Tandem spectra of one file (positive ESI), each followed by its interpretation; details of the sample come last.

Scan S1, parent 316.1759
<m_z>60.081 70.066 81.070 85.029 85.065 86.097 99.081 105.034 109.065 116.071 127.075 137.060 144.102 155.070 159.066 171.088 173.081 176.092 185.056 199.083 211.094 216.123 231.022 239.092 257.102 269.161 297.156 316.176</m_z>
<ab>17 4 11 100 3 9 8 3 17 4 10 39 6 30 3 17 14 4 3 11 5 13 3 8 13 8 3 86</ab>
<assignment>"C3H10N+" "C4H8N+" "C6H9+" "C4H5O2+" "" "C5H12N+" "C6H11O+" "" "C7H9O+" "" "C7H11O2+ (loss of C8H15NO4)" "C8H9O2+ (loss of C7H17NO4)" "C7H14NO2+ (loss of C8H12O4)" "C8H11O3+ (loss of C7H15NO3)" "" "" "C8H13O4+ (loss of C7H13NO2)" "" "" "" "" "C10H18NO4+ (loss of C5H8O2)" "" "C12H15O5+ (loss of C3H11NO)" "C12H17O6+ (loss of C3H9N)" "" "" "C15H26NO6+ precursor"</assignment>
ID: Level 3: CAR 8:2;O2 | C15H25NO6 | [M+H]+. RT = 1.5 min

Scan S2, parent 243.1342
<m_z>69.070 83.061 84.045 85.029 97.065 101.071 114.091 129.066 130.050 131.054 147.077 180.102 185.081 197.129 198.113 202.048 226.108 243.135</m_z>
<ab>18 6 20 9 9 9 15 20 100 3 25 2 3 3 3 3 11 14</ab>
<assignment>"C5H9+ (loss of C6H10N2O4)" "C4H7N2+ (loss of C7H12O4)" "C4H6NO+ (loss of C7H13NO3)" "C4H5O2+ (loss of C7H14N2O2)" "C6H9O+ (loss of C5H10N2O3)" "C4H9N2O+ (loss of C7H10O3)" "C6H12NO+ (loss of C5H7NO3)" "C5H9N2O2+ (loss of C6H10O2)" "C5H8NO3+ (loss of C6H11NO)" "" "C5H11N2O3+ (loss of C6H8O)" "" "" "" "" "" "C11H16NO4+ (loss of NH3)" "C11H19N2O4+ precursor"</assignment>
ID: C11H19N2O4+; most likely C11H18N2O4 as [M+H]+. No structure assigned. Confidence 0.74. RT = 1.5 min

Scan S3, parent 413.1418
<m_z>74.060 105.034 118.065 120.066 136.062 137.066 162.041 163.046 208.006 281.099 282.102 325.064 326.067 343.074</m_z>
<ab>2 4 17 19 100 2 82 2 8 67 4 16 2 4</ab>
<assignment>"C3H8NO+" "" "" "C4H10NO3+" "C5H6N5+" "" "C6H4N5O+" "" "" "C10H13N6O4+ (loss of C5H8O4)" "" "" "" ""</assignment>
ID: Level 3: C15H20N6O8 | [M+H]+ | N6-Threonylcarbamoyladenosine or isomer | CC(O)C(NC(=O)Nc1ncnc2c1ncn2C1OC(CO)C(O)C1O)C(=O)O. RT = 1.5 min

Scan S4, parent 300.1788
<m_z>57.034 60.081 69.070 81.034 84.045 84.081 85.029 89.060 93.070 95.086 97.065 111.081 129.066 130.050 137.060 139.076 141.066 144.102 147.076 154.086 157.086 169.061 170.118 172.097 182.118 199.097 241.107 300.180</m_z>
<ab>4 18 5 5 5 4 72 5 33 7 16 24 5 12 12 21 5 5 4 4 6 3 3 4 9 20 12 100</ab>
<assignment>"C3H5O+" "C3H10N+" "C5H9+" "C5H5O+" "C4H6NO+" "C5H10N+" "C4H5O2+" "C4H9O2+" "C7H9+" "C7H11+" "C6H9O+" "C7H11O+ (loss of C8H15NO4)" "" "C5H8NO3+ (loss of C10H18O2)" "C8H9O2+ (loss of C7H17NO3)" "C8H11O2+ (loss of C7H15NO3)" "" "C7H14NO2+ (loss of C8H12O3)" "" "C8H12NO2+ (loss of C7H14O3)" "C8H13O3+ (loss of C7H13NO2)" "" "C9H16NO2+ (loss of C6H10O3)" "C8H14NO3+ (loss of C7H12O2)" "C10H16NO2+ (loss of C5H10O3)" "C10H15O4+ (loss of C5H11NO)" "C12H17O5+ (loss of C3H9N)" "C15H26NO5+ precursor"</assignment>
ID: The ion is C15H26NO5+. Likely class: Fatty Acyls. Confidence 1.00. RT = 1.5 min

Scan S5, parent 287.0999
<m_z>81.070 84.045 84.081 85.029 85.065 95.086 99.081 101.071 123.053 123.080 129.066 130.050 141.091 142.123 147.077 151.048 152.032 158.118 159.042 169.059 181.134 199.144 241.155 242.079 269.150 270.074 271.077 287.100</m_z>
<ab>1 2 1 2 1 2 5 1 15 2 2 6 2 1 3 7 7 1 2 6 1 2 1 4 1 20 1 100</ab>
<assignment>"C6H9+" "C4H6NO+" "C5H10N+" "C4H5O2+" "C5H9O+" "C7H11+ (loss of C6H5N2NaO4)" "C6H11O+ (loss of C7H5N2NaO3)" "C4H9N2O+ (loss of C9H7NaO3)" "C4H8N2NaO+ (loss of C9H8O3)" "C8H11O+ (loss of C5H5N2NaO3)" "C5H9N2O2+ (loss of C8H7NaO2)" "C5H8NO3+ from *C(CCC(N)=O)C(=O)O" "C8H13O2+ (loss of C5H3N2NaO2)" "" "C5H11N2O3+ from *NC(CCC(N)=O)C(=O)O" "C5H8N2NaO2+ (loss of C8H8O2)" "C5H7NNaO3+ (loss of C8H9NO)" "" "C8H8NaO2+ (loss of C5H8N2O2)" "C5H10N2NaO3+ (loss of C8H6O)" "" "" "" "C12H13NNaO3+ (loss of CH3NO)" "" "C13H13NNaO4+ (loss of NH3)" "" "C13H16N2NaO4+ precursor"</assignment>
ID: C13H16N2O4, seen as [M+Na]+; assigned to Phenylacetylglutamine, NC(=O)CCC(NC(=O)Cc1ccccc1)C(=O)O. Confidence 0.91. RT = 1.5 min.
Ranked candidates for C13H16N2O4 [M+Na]+: Phenylacetylglutamine, NC(=O)CCC(NC(=O)Cc1ccccc1)C(=O)O: 0.91 | other: 0.09

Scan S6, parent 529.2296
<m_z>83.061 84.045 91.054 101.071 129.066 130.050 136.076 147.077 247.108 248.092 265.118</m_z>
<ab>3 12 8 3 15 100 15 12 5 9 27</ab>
<assignment>"" "C4H6NO+" "C7H7+" "" "C5H9N2O2+" "C5H8NO3+" "C8H10NO+" "C5H11N2O3+" "C13H15N2O3+" "C13H14NO4+" "C13H17N2O4+"</assignment>
ID: The ion is C26H33N4O8+. Confidence 1.00. RT = 1.6 min.
Ranked candidates for C13H16N2O4 [2M+H]+: Phenylacetylglutamine, NC(=O)CCC(NC(=O)Cc1ccccc1)C(=O)O: 0.30 | other: 0.70

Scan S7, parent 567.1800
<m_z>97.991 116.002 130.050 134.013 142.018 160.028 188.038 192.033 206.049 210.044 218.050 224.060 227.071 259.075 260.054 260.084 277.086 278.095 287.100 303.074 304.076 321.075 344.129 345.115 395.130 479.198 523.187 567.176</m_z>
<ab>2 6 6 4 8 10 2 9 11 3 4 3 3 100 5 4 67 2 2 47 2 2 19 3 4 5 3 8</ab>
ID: No confident match or formula. RT = 1.6 min

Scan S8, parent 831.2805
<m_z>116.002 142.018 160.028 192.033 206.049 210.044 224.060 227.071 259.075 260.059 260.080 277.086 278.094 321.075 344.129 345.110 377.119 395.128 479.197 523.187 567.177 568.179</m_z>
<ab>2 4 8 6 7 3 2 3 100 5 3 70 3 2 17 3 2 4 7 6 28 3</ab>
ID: No confident match or formula. RT = 1.6 min

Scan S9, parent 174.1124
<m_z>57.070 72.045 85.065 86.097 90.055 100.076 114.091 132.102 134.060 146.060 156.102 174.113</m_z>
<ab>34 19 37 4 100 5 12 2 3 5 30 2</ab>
<assignment>"C4H9+ (loss of C4H7NO3)" "C3H6NO+ (loss of C5H10O2)" "C5H9O+ (loss of C3H7NO2)" "" "C3H8NO2+ (loss of C5H8O)" "C5H10NO+ (loss of C3H6O2)" "C6H12NO+ (loss of C2H4O2)" "" "" "" "C8H14NO2+ (loss of H2O)" "C8H16NO3+ precursor"</assignment>
ID: C8H16NO3+; most likely C8H15NO3 as [M+H]+. No structure assigned. Confidence 1.00. RT = 1.6 min

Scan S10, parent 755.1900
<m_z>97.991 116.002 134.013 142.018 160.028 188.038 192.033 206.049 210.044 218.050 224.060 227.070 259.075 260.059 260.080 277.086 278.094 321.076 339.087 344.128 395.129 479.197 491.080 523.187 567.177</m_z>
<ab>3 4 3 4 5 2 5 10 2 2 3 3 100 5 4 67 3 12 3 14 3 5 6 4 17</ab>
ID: Not annotated. RT = 1.6 min

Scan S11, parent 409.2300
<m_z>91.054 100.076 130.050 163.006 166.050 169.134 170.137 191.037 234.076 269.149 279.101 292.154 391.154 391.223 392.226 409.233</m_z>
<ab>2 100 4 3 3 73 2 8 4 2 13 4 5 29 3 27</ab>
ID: No confident match or formula. RT = 1.7 min

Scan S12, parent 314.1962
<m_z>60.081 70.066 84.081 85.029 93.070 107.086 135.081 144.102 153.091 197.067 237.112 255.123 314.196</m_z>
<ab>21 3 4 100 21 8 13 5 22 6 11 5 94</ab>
<assignment>"C3H10N+" "" "C5H10N+" "C4H5O2+" "C7H9+" "C8H11+" "C9H11O+ (loss of C7H17NO4)" "C7H14NO2+ (loss of C9H14O3)" "C9H13O2+ (loss of C7H15NO3)" "" "C13H17O4+ (loss of C3H11NO)" "C13H19O5+ (loss of C3H9N)" "C16H28NO5+ precursor"</assignment>
ID: Lipid: CAR 9:2;O (C16H27NO5, [M+H]+). RT = 1.8 min

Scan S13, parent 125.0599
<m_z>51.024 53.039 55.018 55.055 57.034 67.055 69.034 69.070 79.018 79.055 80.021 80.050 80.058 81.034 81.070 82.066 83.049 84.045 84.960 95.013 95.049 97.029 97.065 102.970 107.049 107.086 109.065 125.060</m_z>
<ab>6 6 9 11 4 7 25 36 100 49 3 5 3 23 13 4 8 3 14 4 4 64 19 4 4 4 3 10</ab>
<assignment>"C4H3+ (loss of C3H6O2)" "C4H5+ (loss of C3H4O2)" "C3H3O+ (loss of C4H6O)" "C4H7+ (loss of C3H2O2)" "" "C5H7+ (loss of C2H2O2)" "C4H5O+ (loss of C3H4O)" "C5H9+ (loss of C2O2)" "C5H3O+ (loss of C2H6O)" "C6H7+ (loss of CH2O2)" "" "" "" "C5H5O+ (loss of C2H4O)" "C6H9+ (loss of CO2)" "" "C5H7O+ (loss of C2H2O)" "" "" "" "" "C5H5O2+ (loss of C2H4)" "C6H9O+ (loss of CO)" "" "" "" "" "C7H9O2+ precursor"</assignment>
ID: C7H9O2+; most likely C7H8O2 as [M+H]+. No structure assigned. Confidence 0.73. RT = 1.8 min.
Ranked candidates for C7H8O2 [M+H]+: Gastrodigenin, OCc1ccc(O)cc1: 0.06 | Methylhydroquinone, Cc1cc(O)ccc1O: 0.04 | 3-hydroxybenzyl alcohol, OCc1cccc(O)c1: 0.04 | other: 0.86

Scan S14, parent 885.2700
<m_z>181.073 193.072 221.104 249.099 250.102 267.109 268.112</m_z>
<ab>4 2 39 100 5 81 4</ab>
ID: Unknown. RT = 1.8 min

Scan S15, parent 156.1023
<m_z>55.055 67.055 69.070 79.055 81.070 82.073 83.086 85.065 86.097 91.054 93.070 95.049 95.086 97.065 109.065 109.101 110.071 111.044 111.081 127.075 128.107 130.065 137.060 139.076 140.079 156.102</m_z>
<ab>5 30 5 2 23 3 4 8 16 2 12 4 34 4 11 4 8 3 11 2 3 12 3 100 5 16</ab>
<assignment>"C4H7+ (loss of C4H7NO2)" "C5H7+ (loss of C3H7NO2)" "C5H9+ (loss of C3H5NO2)" "" "C6H9+ (loss of C2H5NO2)" "" "" "C5H9O+ (loss of C3H5NO)" "" "" "C7H9+ (loss of CH5NO2)" "" "C7H11+ (loss of CH3NO2)" "" "C7H9O+ (loss of CH5NO)" "" "" "" "C7H11O+ (loss of CH3NO)" "" "" "" "" "C8H11O2+ (loss of NH3)" "" "C8H14NO2+ precursor"</assignment>
ID: The ion is C8H14NO2+. Confidence 1.00. RT = 1.8 min

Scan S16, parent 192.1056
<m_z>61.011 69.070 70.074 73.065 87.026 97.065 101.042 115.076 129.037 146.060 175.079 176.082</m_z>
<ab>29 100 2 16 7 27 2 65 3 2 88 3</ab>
<assignment>"C2H5S+ (loss of C6H13NO2)" "C5H9+ (loss of C3H9NO2S)" "" "C4H9O+ (loss of C4H9NOS)" "C4H7S+ (loss of C4H11NO2)" "C6H9O+ (loss of C2H9NOS)" "" "C6H11O2+ (loss of C2H7NS)" "" "" "C8H15O2S+ (loss of NH3)" ""</assignment>
ID: The ion is C8H18NO2S+. Confidence 1.00. RT = 1.9 min

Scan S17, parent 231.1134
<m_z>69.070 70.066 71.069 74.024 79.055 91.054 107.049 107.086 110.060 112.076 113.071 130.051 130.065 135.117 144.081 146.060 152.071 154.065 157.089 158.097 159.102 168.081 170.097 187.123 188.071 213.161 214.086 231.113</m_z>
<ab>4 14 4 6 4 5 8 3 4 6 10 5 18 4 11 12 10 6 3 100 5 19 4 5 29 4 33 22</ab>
<assignment>"" "" "" "C2H4NO2+ (loss of C11H11N)" "" "" "" "" "" "" "" "" "C9H8N+ (loss of C4H7NO2)" "" "C10H10N+ (loss of C3H5NO2)" "C9H8NO+ (loss of C4H7NO)" "" "C11H8N+ (loss of C2H7NO2)" "" "C11H12N+ (loss of C2H3NO2)" "" "C12H10N+ (loss of CH5NO2)" "C12H12N+ (loss of CH3NO2)" "C12H15N2+ (loss of CO2)" "C11H10NO2+ (loss of C2H5N)" "" "C13H12NO2+ (loss of NH3)" "C13H15N2O2+ precursor"</assignment>
ID: Level 3: C13H14N2O2 | [M+H]+ | Tetrahydroharman-3-carboxylic acid or isomer | CC1NC(C(=O)O)Cc2c1[nH]c1ccccc21. RT = 1.9 min

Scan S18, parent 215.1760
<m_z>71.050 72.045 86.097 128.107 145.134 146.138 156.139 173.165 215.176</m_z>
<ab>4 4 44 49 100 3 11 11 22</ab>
<assignment>"C4H7O+ (loss of C7H16N2O)" "C3H6NO+ (loss of C8H17NO)" "C5H12N+ (loss of C6H11NO2)" "C7H14NO+ (loss of C4H9NO)" "C7H17N2O+ (loss of C4H6O)" "" "C9H18NO+ (loss of C2H5NO)" "C9H21N2O+ (loss of C2H2O)" "C11H23N2O2+ precursor"</assignment>
ID: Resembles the [M+H]+ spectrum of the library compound (CCC(=O)NCCCCCNC(C)=O, m/z 201.1598); the precursor differs by +CH2. (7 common, 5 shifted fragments) So [M+H]+ of C11H22N2O2. Probably one more CH2 (methylated form or homolog); the site is not known. RT = 1.9 min

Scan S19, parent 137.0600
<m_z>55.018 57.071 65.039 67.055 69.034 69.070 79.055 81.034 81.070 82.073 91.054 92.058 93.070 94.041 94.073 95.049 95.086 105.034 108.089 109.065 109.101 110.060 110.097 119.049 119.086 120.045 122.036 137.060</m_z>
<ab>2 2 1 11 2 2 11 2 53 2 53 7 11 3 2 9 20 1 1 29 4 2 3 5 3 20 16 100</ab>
<assignment>"" "" "" "C5H7+ (loss of C3H2O2)" "" "" "C6H7+ (loss of C2H2O2)" "C5H5O+ (loss of C3H4O)" "C6H9+ (loss of C2O2)" "" "C7H7+ (loss of CH2O2)" "" "C7H9+ (loss of CO2)" "" "" "C6H7O+ (loss of C2H2O)" "" "" "" "C7H9O+ (loss of CO)" "" "" "" "C8H7O+ (loss of H2O)" "" "" "C7H6O2+•" "C8H9O2+ precursor"</assignment>
ID: The ion is C8H9O2+. Possibly formed in the source. Confidence 1.00. RT = 1.9 min

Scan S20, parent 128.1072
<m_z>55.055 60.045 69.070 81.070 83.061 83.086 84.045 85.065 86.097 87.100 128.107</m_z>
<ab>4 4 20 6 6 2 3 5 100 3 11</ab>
<assignment>"" "" "C5H9+ (loss of C2H5NO)" "C6H9+ (loss of CH5NO)" "" "" "" "C5H9O+ (loss of C2H5N)" "C5H12N+ (loss of C2H2O)" "" "C7H14NO+ precursor"</assignment>
ID: The ion is C7H14NO+. Confidence 1.00. RT = 1.9 min.
Ranked candidates: 3-Amino-5-methylhexanoic acid, CC(C)CC(N)CC(=O)O as [M+H-H2O]+: 0.24 | 4-butylazetidin-2-one, CCCCC1CC(=O)N1 as [M+H]+: 0.05 | 3-Amino-4-methylhexanoic acid, CCC(C)C(N)CC(=O)O as [M+H-H2O]+: 0.04 | 4-(2-methylpropyl)azetidin-2-one, CC(C)CC1CC(=O)N1 as [M+H]+: 0.03 | other: 0.64

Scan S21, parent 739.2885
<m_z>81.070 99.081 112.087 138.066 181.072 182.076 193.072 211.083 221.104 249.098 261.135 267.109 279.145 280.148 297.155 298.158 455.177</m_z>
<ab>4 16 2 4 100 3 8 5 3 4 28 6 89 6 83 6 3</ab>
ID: Unassigned. RT = 1.9 min

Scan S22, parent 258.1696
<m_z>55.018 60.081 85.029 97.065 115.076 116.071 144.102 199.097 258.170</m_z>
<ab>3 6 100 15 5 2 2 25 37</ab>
<assignment>"" "C3H10N+ (loss of C10H14O4)" "C4H5O2+ (loss of C9H19NO2)" "C6H9O+ (loss of C7H15NO3)" "C6H11O2+ (loss of C7H13NO2)" "" "" "C10H15O4+ (loss of C3H9N)" "C13H24NO4+ precursor"</assignment>
ID: Lipid: CAR 6:1 (C13H23NO4, [M+H]+). RT = 2.0 min

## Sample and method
Sample origin: Homo sapiens
Acquired on: Q Exactive
Run details: clinical group: healthy; method: C18 positive ESI, Q Exactive; material: urine; extract: methanol
Title: Amerindians UrbanizationGradient
